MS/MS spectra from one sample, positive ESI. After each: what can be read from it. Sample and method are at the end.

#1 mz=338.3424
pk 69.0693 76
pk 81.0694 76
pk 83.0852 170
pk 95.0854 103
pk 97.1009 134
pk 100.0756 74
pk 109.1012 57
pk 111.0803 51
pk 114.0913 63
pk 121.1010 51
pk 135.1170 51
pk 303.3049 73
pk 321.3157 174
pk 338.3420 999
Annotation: Level 3: C22H43NO | [M+H]+ | FA 22:1 amide or isomer. tR 1249 s.
Peaks: 69.0693 C5H9+; 81.0694 C6H9+; 83.0852 C6H11+; 95.0854 C7H11+; 97.1009 C7H13+; 100.0756 C5H10NO+; 109.1012 C8H13+; 111.0803 C7H11O+; 114.0913 C6H12NO+; 121.1010 C9H13+; 135.1170 C10H15+; 303.3049 C22H39+ (H2O + NH3 lost); 321.3157 C22H41O+ (NH3 lost); 338.3420 precursor

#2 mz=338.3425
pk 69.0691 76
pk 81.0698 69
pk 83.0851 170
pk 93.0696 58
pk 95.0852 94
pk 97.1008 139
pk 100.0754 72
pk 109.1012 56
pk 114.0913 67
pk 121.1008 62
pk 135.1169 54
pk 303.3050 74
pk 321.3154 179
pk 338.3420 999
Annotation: C22H43NO, [M+H]+: FA 22:1 amide or an isomer (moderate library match). The chain is known only by its carbons and double bonds. tR 1250 s.
Peaks: 69.0691 C5H9+; 81.0698 C6H9+; 83.0851 C6H11+; 93.0696 C7H9+; 95.0852 C7H11+; 97.1008 C7H13+; 100.0754 C5H10NO+; 109.1012 C8H13+; 114.0913 C6H12NO+; 121.1008 C9H13+; 135.1169 C10H15+; 303.3050 C22H39+ (H2O + NH3 lost); 321.3154 C22H41O+ (NH3 lost); 338.3420 precursor

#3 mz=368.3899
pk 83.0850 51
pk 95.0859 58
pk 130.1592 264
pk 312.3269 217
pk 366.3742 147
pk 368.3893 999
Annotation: C24H50NO+; most likely C24H49NO as [M+H]+. No structure assigned. tR 1244 s.
Peaks: 83.0850 C6H11+; 95.0859 C7H11+; 130.1592 C8H20N+; 312.3269 C20H42NO+ (C4H8 lost); 368.3893 precursor
Structure candidates for C24H49NO [M+H]+, most likely first: N,N-dibutylhexadecanamide, CCCCCCCCCCCCCCCC(=O)N(CCCC)CCCC, p=0.18; something else, p=0.82

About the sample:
Organism or sample type: Montastraea cavernosa
Instrument: impact II
Preparation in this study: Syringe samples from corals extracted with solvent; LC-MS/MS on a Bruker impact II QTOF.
This injection: material: coral syringe sample; health: apparently healthy
Study: Broward County SCTLD Diseased, Recovered, Healthy Corals, Cultured Symbiodiniaceae
